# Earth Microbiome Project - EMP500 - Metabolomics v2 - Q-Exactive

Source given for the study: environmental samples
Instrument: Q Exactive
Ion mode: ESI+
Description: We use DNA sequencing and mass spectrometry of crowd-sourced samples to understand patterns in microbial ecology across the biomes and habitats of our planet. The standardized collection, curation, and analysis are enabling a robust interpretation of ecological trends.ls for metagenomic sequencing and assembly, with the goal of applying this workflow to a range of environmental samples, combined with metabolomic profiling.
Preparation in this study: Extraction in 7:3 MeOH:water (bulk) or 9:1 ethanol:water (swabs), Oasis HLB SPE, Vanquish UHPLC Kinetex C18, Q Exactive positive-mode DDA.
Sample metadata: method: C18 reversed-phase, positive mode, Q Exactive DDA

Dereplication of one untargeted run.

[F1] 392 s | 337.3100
(55.0548,455) C4H7+;
(57.0702,438) C4H9+;
(64.9777,796);
(67.0546,393) C5H7+;
(69.0703,885) C5H9+;
(81.0700,999) C6H9+;
(83.0858,848) C6H11+;
(95.0854,768) C7H11+;
(97.1013,988) C7H13+;
(320.3028,555)
Best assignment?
Composition C22H41O2+; not identified further. (p = 1.00)

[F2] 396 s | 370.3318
(57.0704,434) C4H9+;
(67.0546,420) C5H7+;
(69.0702,249) C5H9+;
(81.0701,866) C6H9+;
(83.0856,303) C6H11+;
(95.0856,999) C7H11+;
(109.1012,684) C8H13+;
(123.1167,390) C9H15+;
(335.2949,847) C22H39O2+ (loss of H2O + NH3);
(352.3218,286) C22H42NO2+ (loss of H2O)
Identity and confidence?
Ion C22H44NO3+, likely [M+H]+ of C22H43NO3; structure open. (p = 0.80)

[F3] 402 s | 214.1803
(57.0704,999) C4H9+;
(69.0702,305) C5H9+;
(71.0858,685) C5H11+;
(81.0700,188) C6H9+;
(83.0858,195) C6H11+;
(85.1011,198) C6H13+;
(95.0856,652) C7H11+;
(109.1013,161) C8H13+;
(161.1329,300) C12H17+ (loss of 2 H2O + NH3);
(179.1434,185) C12H19O+ (loss of H2O + NH3)
What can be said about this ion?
Composition C12H24NO2+; not identified further. (p = 1.00)

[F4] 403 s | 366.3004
(67.0546,46) C5H7+;
(71.0858,130) C5H11+;
(81.0701,83) C6H9+;
(95.0855,75) C7H11+;
(99.0806,139) C6H11O+;
(107.0854,36);
(226.1804,64) C13H24NO2+;
(331.2628,122) C22H35O2+ (loss of H2O + NH3);
(348.2897,813) C22H38NO2+ (loss of H2O);
(349.2737,999) C22H37O3+ (loss of NH3)
What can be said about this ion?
Composition C22H40NO3+; not identified further. (p = 0.99)

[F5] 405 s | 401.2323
(57.0704,999) C4H9+;
(127.0755,55) C7H11O2+;
(165.0544,43) C9H9O3+;
(259.0965,48) C15H15O4+;
(261.1117,106) C15H17O4+;
(299.1623,33);
(317.1750,282) C19H25O4+ (loss of C5H8O);
(327.1585,61) C20H23O4+ (loss of C4H10O);
(345.1695,38);
(401.2319,179) C24H33O5+ (precursor)
Best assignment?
Composition C24H33O5+; not identified further. (p = 1.00)

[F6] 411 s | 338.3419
(69.9112,50);
(97.1013,66) C7H13+;
(204.8672,47);
(212.0033,51);
(240.2688,999) C16H34N+ (loss of C6H10O);
(288.7279,50);
(321.2435,72);
(338.3425,270) C22H44NO+ (precursor)
Identity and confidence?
Composition C22H44NO+; not identified further. (p = 0.97)

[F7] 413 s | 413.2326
(57.0704,999) C4H9+;
(272.1039,118) C16H16O4+•;
(273.1123,185) C16H17O4+;
(299.1285,339) C18H19O4+;
(300.1369,72);
(311.1648,123) C20H23O3+;
(329.1741,339) C20H25O4+ (loss of C5H8O);
(356.1624,51);
(357.1692,166) C21H25O5+ (loss of C4H8);
(413.2302,441) C25H33O5+ (precursor)
Which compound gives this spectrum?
Composition C25H33O5+; not identified further. (p = 0.99)

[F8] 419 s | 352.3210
(67.0546,503) C5H7+;
(69.0702,234) C5H9+;
(81.0701,869) C6H9+;
(83.0856,212) C6H11+;
(95.0855,999) C7H11+;
(109.1013,432) C8H13+;
(121.1010,222) C9H13+;
(123.1171,220) C9H15+;
(335.2944,819) C22H39O2+ (loss of NH3);
(352.3204,157) C22H42NO2+ (precursor)
What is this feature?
Composition C22H42NO2+; not identified further. Class: Fatty Acyls. (p = 1.00)

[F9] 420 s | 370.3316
(57.0704,207) C4H9+;
(67.0546,393) C5H7+;
(69.0702,216) C5H9+;
(81.0701,839) C6H9+;
(83.0857,187) C6H11+;
(95.0856,857) C7H11+;
(109.1012,511) C8H13+;
(123.1170,266) C9H15+;
(335.2944,999) C22H39O2+ (loss of H2O + NH3);
(352.3197,222)
What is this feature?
Composition C22H44NO3+; not identified further. (p = 0.97)

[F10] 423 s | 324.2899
(67.0546,333) C5H7+;
(69.0702,245) C5H9+;
(81.0700,536) C6H9+;
(83.0856,358) C6H11+;
(95.0856,559) C7H11+;
(109.1011,363) C8H13+;
(121.1014,273) C9H13+;
(167.1433,277) C11H19O+;
(307.2632,999) C20H35O2+ (loss of NH3);
(324.2909,331) C20H38NO2+ (precursor)
Which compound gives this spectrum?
Composition C20H38NO2+; not identified further. (p = 1.00)

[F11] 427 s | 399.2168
(57.0704,999) C4H9+;
(258.0889,71);
(259.0972,30);
(268.1091,32);
(285.1123,99) C17H17O4+;
(286.1200,95);
(315.1591,234) C19H23O4+ (loss of C5H8O);
(342.1471,42);
(343.1522,134);
(399.2173,159) C24H31O5+ (precursor)
Annotation?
Composition C24H31O5+; not identified further. (p = 0.99)

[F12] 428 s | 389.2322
(57.0704,839) C4H9+;
(183.1379,107) C11H19O2+;
(185.1533,101) C11H21O2+;
(205.0866,66) C12H13O3+;
(217.0861,136) C13H13O3+;
(219.1017,67) C13H15O3+;
(233.0810,91) C13H13O4+;
(273.1485,999) C17H21O3+;
(315.1574,83);
(389.2312,64) C23H33O5+ (precursor)
Which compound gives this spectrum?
Composition C23H33O5+; not identified further. (p = 0.96)

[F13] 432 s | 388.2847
(57.0704,999) C4H9+;
(276.1595,250) C16H22NO3+;
(332.2220,783) C20H30NO3+ (loss of C4H8);
(388.2857,70) C24H38NO3+ (precursor)
Best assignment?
Ion C24H38NO3+, likely [M+H]+ of C24H37NO3; structure open. (p = 0.84)

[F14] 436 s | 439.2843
(57.0704,999) C4H9+;
(298.1562,103) C19H22O3+•;
(299.1633,151) C19H23O3+;
(325.1802,174) C21H25O3+;
(326.1880,48);
(337.2158,92) C23H29O2+;
(353.2112,181) C23H29O3+ (loss of C5H10O);
(355.2274,232) C23H31O3+ (loss of C5H8O);
(383.2220,174) C24H31O4+ (loss of C4H8);
(439.2839,142) C28H39O4+ (precursor)
What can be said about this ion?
Ion formula probably C28H39O4+. (p = 0.67)

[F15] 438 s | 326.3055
(57.0704,533) C4H9+;
(69.0703,796) C5H9+;
(71.0859,402) C5H11+;
(81.0701,592) C6H9+;
(83.0857,944) C6H11+;
(95.0856,739) C7H11+;
(97.1012,999) C7H13+;
(109.1013,366) C8H13+;
(111.1170,453) C8H15+;
(291.2684,336) C20H35O+ (loss of H2O + NH3)
What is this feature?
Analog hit: FA 18:1 amide | [M+H]+ | delta +44.0262 | +C2H4O. (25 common, 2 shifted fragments) Likely C20H39NO2, observed as [M+H]+. Treat the relationship as a lead only.

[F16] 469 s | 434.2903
(54.0570,55);
(57.0704,162) C4H9+;
(80.0649,57);
(88.9782,70);
(155.8029,66);
(163.0755,999) C10H11O2+;
(219.1384,154) C14H19O2+;
(259.1333,82) C16H19O3+
What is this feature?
Composition C25H40NO5+; not identified further. (p = 1.00)

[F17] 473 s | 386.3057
(69.0702,68) C5H9+;
(71.0858,37) C5H11+;
(85.1012,21) C6H13+;
(86.0965,511) C5H12N+;
(96.0808,26) C6H10N+;
(114.0915,124) C6H12NO+;
(285.2215,63) C20H29O+;
(341.2849,29) C24H37O+ (loss of CH3NO);
(368.2955,23) C25H38NO+ (loss of H2O);
(386.3054,999) C25H40NO2+ (precursor)
What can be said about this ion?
Composition C25H40NO2+; not identified further. (p = 0.98)

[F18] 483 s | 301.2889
(81.0700,179) C6H9+;
(95.0856,288) C7H11+;
(105.0700,190) C8H9+;
(121.1012,346) C9H13+;
(133.1010,249) C10H13+;
(135.1167,200) C10H15+;
(147.1168,225) C11H15+;
(161.1324,320) C12H17+;
(175.1484,223) C13H19+;
(301.2889,999) C22H37+ (precursor)
Best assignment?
Composition C22H37+; not identified further. (p = 0.97)

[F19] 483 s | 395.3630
(69.0702,98) C5H9+;
(81.0700,88) C6H9+;
(83.0856,125) C6H11+;
(95.0856,111) C7H11+;
(109.1012,68) C8H13+;
(319.3006,104) C22H39O+ (loss of C2H8N2O);
(335.3428,169) C22H43N2+ (loss of C2H4O2);
(336.3264,317) C22H42NO+ (loss of C2H5NO);
(353.3528,444) C22H45N2O+ (loss of C2H2O);
(395.3637,999) C24H47N2O2+ (precursor)
Identity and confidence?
Composition C24H47N2O2+; not identified further. (p = 0.95)

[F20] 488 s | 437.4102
(57.0704,152) C4H9+;
(83.0855,81) C6H11+;
(100.1121,971) C6H14N+;
(156.1382,265) C9H18NO+;
(173.1648,999) C9H21N2O+;
(351.2310,61);
(364.3566,128) C24H46NO+ (loss of C3H7NO);
(381.2035,72);
(381.3835,150) C24H49N2O+ (loss of C3H4O);
(437.4102,460) C27H53N2O2+ (precursor)
Best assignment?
Ion formula probably C27H53N2O2+. (p = 0.79).
Chance of each structure for C27H52N2O2 [M+H]+: N-[1-(2-ethylmorpholin-2-yl)propyl]octadec-9-enamide, CCCCCCCCC=CCCCCCCCC(=O)NC(CC)C1(CC)CNCCO1: 11%; N-[3-(2-ethylmorpholin-2-yl)propyl]octadec-9-enamide, CCCCCCCCC=CCCCCCCCC(=O)NCCCC1(CC)CNCCO1: 8%; not listed: 81%

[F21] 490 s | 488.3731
(52.9680,42);
(57.0703,999) C4H9+;
(154.9648,61);
(283.1699,150);
(313.1793,81);
(339.2328,159);
(369.2428,243);
(425.3038,556) C28H41O3+ (loss of C2H9NO);
(466.1367,75)
Which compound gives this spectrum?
Ion C30H50NO4+, likely [M+NH4]+ of C30H46O4; structure open. Class: Benzene and substituted derivatives. (p = 0.97)

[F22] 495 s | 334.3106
(67.0546,536) C5H7+;
(81.0701,845) C6H9+;
(93.0701,254) C7H9+;
(95.0856,999) C7H11+;
(109.1012,861) C8H13+;
(121.1012,318) C9H13+;
(123.1169,466) C9H15+;
(135.1168,318) C10H15+;
(317.2842,912) C22H37O+ (loss of NH3);
(334.3104,625) C22H40NO+ (precursor)
Which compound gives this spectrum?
Composition C22H40NO+; not identified further. Class: Fatty Acyls. (p = 1.00)

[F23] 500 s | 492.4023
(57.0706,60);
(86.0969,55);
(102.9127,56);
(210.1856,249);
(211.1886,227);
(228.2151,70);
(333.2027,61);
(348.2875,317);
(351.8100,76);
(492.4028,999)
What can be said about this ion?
Not annotated.

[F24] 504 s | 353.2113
(57.0704,393) C4H9+;
(80.9479,154);
(81.0701,106) C6H9+;
(90.9766,85);
(95.0855,145) C7H11+;
(109.1012,164) C8H13+;
(237.1270,140) C17H17O+;
(268.1088,123) C17H16O3+•;
(297.1488,999) C19H21O3+ (loss of C4H8);
(353.2137,407) C23H29O3+ (precursor)
Identity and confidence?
Ion formula probably C23H29O3+. (p = 0.88)

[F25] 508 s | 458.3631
(57.0704,80) C4H9+;
(71.0859,121) C5H11+;
(85.1016,57) C6H13+;
(86.0603,70) C4H8NO+;
(86.0966,529) C5H12N+;
(114.0910,119) C6H12NO+;
(345.6511,60);
(357.2794,84) C24H37O2+;
(402.2994,207) C25H40NO3+ (loss of C4H8);
(458.3640,999) C29H48NO3+ (precursor)
Identity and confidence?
Composition C29H48NO3+; not identified further. (p = 0.95)

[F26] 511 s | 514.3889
(57.0704,531) C4H9+;
(109.1013,42) C8H13+;
(151.1488,31);
(195.1376,82) C12H19O2+;
(311.2021,84);
(367.2633,516) C25H35O2+;
(453.3365,999) C30H45O3+ (loss of C2H7NO)
Identity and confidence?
Composition C32H52NO4+; not identified further. (p = 0.93)

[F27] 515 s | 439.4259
(57.0704,42) C4H9+;
(86.0603,59) C4H8NO+;
(100.1122,999) C6H14N+;
(117.1388,75) C6H17N2+;
(156.1383,265) C9H18NO+;
(173.1650,963) C9H21N2O+;
(366.3734,85) C24H48NO+ (loss of C3H7NO);
(383.3978,149);
(439.4262,443) C27H55N2O2+ (precursor)
Annotation?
Ion C27H55N2O2+, likely [M+H]+ of C27H54N2O2; structure open. (p = 0.97).
Chance of each structure for C27H54N2O2 [M+H]+: CCCCCCCCCCCCCCCCCC(=O)NCCCCCCNC(=O)CC (in silico): 18%; not listed: 82%

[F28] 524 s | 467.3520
(54.8954,67);
(57.0704,999) C4H9+;
(71.0858,67) C5H11+;
(109.1012,77) C8H13+;
(111.0810,72) C7H11O+;
(136.0335,75);
(195.1380,173) C12H19O2+;
(300.1356,78);
(325.2155,108) C22H29O2+;
(381.2786,721) C26H37O2+ (loss of C5H10O)
Which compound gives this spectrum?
Ion formula probably C31H47O3+. (p = 0.81)

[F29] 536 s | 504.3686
(57.0704,371) C4H9+;
(71.0859,689) C5H11+;
(74.0968,116) C4H12N+;
(85.1013,464) C6H13+;
(127.1480,67) C9H19+;
(163.0753,999) C10H11O2+;
(183.1380,458) C11H19O2+;
(231.1371,76) C15H19O2+;
(289.2165,76) C19H29O2+;
(448.3056,87) C26H42NO5+ (loss of C4H8)
Which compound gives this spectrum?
Composition C30H50NO5+; not identified further. (p = 0.97)

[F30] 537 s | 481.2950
(57.0704,999) C4H9+;
(73.0651,96) C4H9O+;
(245.1531,66) C16H21O2+;
(309.1463,113);
(339.2317,72) C23H31O2+;
(365.2108,128) C24H29O3+;
(393.2068,110) C25H29O4+ (loss of C5H12O);
(395.2213,78) C25H31O4+ (loss of C5H10O);
(395.2958,354) C27H39O2+ (loss of C3H2O3);
(449.2698,59) C29H37O4+ (loss of CH4O)
Best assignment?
Precursor ion composition C30H41O5+; no structure assigned.

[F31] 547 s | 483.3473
(57.0704,999) C4H9+;
(71.0859,145) C5H11+;
(85.1014,84) C6H13+;
(109.1012,68) C8H13+;
(151.1481,42) C11H19+;
(195.1380,109) C12H19O2+;
(271.1335,59) C17H19O3+;
(341.2119,103) C22H29O3+;
(397.2750,366) C26H37O3+ (loss of C5H10O);
(483.3447,84) C31H47O4+ (precursor)
What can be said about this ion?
Composition C31H47O4+; not identified further. (p = 0.99)

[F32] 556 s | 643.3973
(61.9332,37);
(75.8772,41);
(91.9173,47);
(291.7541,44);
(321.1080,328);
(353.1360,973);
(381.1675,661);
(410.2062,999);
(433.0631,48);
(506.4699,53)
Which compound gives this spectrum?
No annotation.

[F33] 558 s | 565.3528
(57.0704,584) C4H9+;
(87.0806,150) C5H11O+;
(137.0961,221) C9H13O+;
(309.1486,122) C20H21O3+;
(351.1590,141) C22H23O4+;
(365.2115,999) C24H29O3+;
(421.2332,90);
(435.2170,119) C27H31O5+;
(449.2684,263) C29H37O4+;
(491.2806,100) C31H39O5+ (loss of C4H10O)
Identity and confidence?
Ion formula probably C35H49O6+. (p = 0.59)
